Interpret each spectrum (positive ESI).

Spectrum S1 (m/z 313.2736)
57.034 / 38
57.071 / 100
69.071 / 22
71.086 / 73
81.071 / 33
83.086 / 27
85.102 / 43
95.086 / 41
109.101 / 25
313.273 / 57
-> Ion formula C19H37O3+; adduct and structure open. Likely class: Glycerolipids. Confidence 1.00. Retention time: 11.3 min.
Peak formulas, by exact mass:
  313.273: precursor
  109.101: C8H13+
  95.086: C7H11+
  85.102: C6H13+
  83.086: C6H11+
  81.071: C6H9+
  71.086: C5H11+
  69.071: C5H9+
  57.071: C4H9+
  57.034: C3H5O+

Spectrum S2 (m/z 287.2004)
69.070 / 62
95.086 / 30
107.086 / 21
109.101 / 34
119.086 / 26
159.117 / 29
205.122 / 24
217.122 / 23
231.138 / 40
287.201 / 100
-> Ion formula C19H27O2+; adduct and structure open. Confidence 1.00. Retention time: 11.5 min.
Peak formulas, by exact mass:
  287.201: precursor
  231.138: C15H19O2+ (loss of C4H8)
  217.122: C14H17O2+ (loss of C5H10)
  205.122: C13H17O2+ (loss of C6H10)
  159.117: C12H15+ (loss of C7H12O2)
  119.086: C9H11+ (loss of C10H16O2)
  109.101: C8H13+ (loss of C11H14O2)
  107.086: C8H11+ (loss of C11H16O2)
  95.086: C7H11+ (loss of C12H16O2)
  69.070: C5H9+

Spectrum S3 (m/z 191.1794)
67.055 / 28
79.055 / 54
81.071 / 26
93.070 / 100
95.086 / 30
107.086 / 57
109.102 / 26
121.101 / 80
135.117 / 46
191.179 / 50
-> Ion formula C14H23+; adduct and structure open. May be an in-source fragment. Confidence 1.00. Retention time: 11.5 min.
Peak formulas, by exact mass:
  191.179: precursor
  135.117: C10H15+ (loss of C4H8)
  121.101: C9H13+ (loss of C5H10)
  109.102: C8H13+ (loss of C6H10)
  107.086: C8H11+ (loss of C6H12)
  95.086: C7H11+ (loss of C7H12)
  93.070: C7H9+ (loss of C7H14)
  81.071: C6H9+ (loss of C8H14)
  79.055: C6H7+ (loss of C8H16)
  67.055: C5H7+ (loss of C9H16)

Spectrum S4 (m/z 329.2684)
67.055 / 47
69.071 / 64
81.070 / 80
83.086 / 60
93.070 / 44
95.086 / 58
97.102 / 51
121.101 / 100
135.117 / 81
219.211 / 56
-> Lipid MG 16:1 (C19H36O4, [M+H]+); chains and positions are not fixed. Confidence 0.98. Retention time: 11.4 min.
Peak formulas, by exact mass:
  219.211: C16H27+ (loss of C3H10O4)
  135.117: C10H15+ (loss of C9H22O4)
  121.101: C9H13+
  97.102: C7H13+
  95.086: C7H11+
  93.070: C7H9+
  83.086: C6H11+
  81.070: C6H9+
  69.071: C5H9+
  67.055: C5H7+

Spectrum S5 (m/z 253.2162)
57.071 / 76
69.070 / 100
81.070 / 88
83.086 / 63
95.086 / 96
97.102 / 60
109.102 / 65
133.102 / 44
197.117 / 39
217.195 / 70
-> Ion formula C16H29O2+; adduct and structure open. Likely class: Fatty Acyls. Confidence 1.00. Retention time: 11.3 min.
Peak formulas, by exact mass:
  217.195: C16H25+ (loss of 2 H2O)
  133.102: C10H13+ (loss of C6H16O2)
  109.102: C8H13+ (loss of C8H16O2)
  97.102: C7H13+ (loss of C9H16O2)
  95.086: C7H11+ (loss of C9H18O2)
  83.086: C6H11+ (loss of C10H18O2)
  81.070: C6H9+ (loss of C10H20O2)
  69.070: C5H9+ (loss of C11H20O2)
  57.071: C4H9+ (loss of C12H20O2)

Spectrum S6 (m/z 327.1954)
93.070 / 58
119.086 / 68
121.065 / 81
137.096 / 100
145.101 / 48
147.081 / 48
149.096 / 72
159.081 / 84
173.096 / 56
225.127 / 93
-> Ion formula C21H27O3+; adduct and structure open. Confidence 0.99. Retention time: 11.3 min.
Peak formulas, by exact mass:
  225.127: C16H17O+ (loss of C5H10O2)
  173.096: C12H13O+ (loss of C9H14O2)
  159.081: C11H11O+ (loss of C10H16O2)
  149.096: C10H13O+ (loss of C11H14O2)
  147.081: C10H11O+ (loss of C11H16O2)
  145.101: C11H13+ (loss of C10H14O3)
  137.096: C9H13O+ (loss of C12H14O2)
  121.065: C8H9O+
  119.086: C9H11+
  93.070: C7H9+

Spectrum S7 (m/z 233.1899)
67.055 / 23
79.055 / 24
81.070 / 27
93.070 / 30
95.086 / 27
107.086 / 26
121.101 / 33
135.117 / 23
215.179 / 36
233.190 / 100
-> Ion formula C16H25O+; adduct and structure open. Confidence 1.00. Retention time: 11.5 min.
Peak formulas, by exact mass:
  233.190: precursor
  215.179: C16H23+ (loss of H2O)
  135.117: C10H15+ (loss of C6H10O)
  121.101: C9H13+ (loss of C7H12O)
  107.086: C8H11+ (loss of C8H14O)
  95.086: C7H11+ (loss of C9H14O)
  93.070: C7H9+ (loss of C9H16O)
  81.070: C6H9+ (loss of C10H16O)
  79.055: C6H7+ (loss of C10H18O)
  67.055: C5H7+ (loss of C11H18O)

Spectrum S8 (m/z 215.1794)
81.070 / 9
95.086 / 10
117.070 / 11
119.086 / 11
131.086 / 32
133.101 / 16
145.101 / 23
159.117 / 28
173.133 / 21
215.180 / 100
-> Ion formula C16H23+; adduct and structure open. Confidence 1.00. May be an in-source fragment of S7. Retention time: 11.5 min.
Peak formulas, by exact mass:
  215.180: precursor
  173.133: C13H17+ (loss of C3H6)
  159.117: C12H15+ (loss of C4H8)
  145.101: C11H13+ (loss of C5H10)
  133.101: C10H13+ (loss of C6H10)
  131.086: C10H11+ (loss of C6H12)
  119.086: C9H11+ (loss of C7H12)
  117.070: C9H9+ (loss of C7H14)
  95.086: C7H11+ (loss of C9H12)
  81.070: C6H9+ (loss of C10H14)

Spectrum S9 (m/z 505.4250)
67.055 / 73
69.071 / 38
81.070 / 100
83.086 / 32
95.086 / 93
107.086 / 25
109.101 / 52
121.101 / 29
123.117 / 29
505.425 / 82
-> Ion formula C32H57O4+; adduct and structure open. Confidence 0.98. Retention time: 11.4 min.
Peak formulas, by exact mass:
  505.425: precursor
  123.117: C9H15+
  121.101: C9H13+
  109.101: C8H13+
  107.086: C8H11+
  95.086: C7H11+
  83.086: C6H11+
  81.070: C6H9+
  69.071: C5H9+
  67.055: C5H7+

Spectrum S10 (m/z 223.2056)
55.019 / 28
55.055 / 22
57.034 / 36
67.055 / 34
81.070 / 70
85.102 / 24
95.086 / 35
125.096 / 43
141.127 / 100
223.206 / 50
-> Ion formula C15H27O+; adduct and structure open. Confidence 1.00. Retention time: 11.6 min.
Peak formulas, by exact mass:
  223.206: precursor
  141.127: C9H17O+ (loss of C6H10)
  125.096: C8H13O+ (loss of C7H14)
  95.086: C7H11+ (loss of C8H16O)
  85.102: C6H13+ (loss of C9H14O)
  81.070: C6H9+ (loss of C9H18O)
  67.055: C5H7+ (loss of C10H20O)
  57.034: C3H5O+ (loss of C12H22)
  55.055: C4H7+ (loss of C11H20O)
  55.019: C3H3O+ (loss of C12H24)

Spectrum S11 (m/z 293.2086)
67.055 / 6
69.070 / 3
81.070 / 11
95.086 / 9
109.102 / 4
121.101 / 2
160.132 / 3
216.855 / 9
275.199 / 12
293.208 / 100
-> Ion formula C16H30NaO3+; adduct and structure open. Another ion of the same compound would help confirm this. Confidence 0.98. Retention time: 11.3 min.
Peak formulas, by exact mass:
  293.208: precursor
  275.199: C16H28NaO2+ (loss of H2O)
  121.101: C9H13+ (loss of C7H17NaO3)
  109.102: C8H13+ (loss of C8H17NaO3)
  95.086: C7H11+ (loss of C9H19NaO3)
  81.070: C6H9+
  69.070: C5H9+
  67.055: C5H7+

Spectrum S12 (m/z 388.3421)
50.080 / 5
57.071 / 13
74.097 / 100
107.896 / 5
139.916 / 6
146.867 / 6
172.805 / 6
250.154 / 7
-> Ion formula C22H46NO4+; adduct and structure open. Confidence 0.90. Retention time: 11.3 min.
Peak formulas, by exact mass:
  74.097: C4H12N+
  57.071: C4H9+

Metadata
Species: Synechococcus elongatus PCC 6301
Mass spectrometer: Q Exactive HF
Preparation in this study: Supernatant SPE or methanol-water (4:1) cell pellet extraction; Kinetex C18 micro-flow column, positive ESI, data-dependent MS/MS on Q Exactive HF.
Extract: solid-phase extraction of supernatant
Material: culture supernatant (SPE)
Method: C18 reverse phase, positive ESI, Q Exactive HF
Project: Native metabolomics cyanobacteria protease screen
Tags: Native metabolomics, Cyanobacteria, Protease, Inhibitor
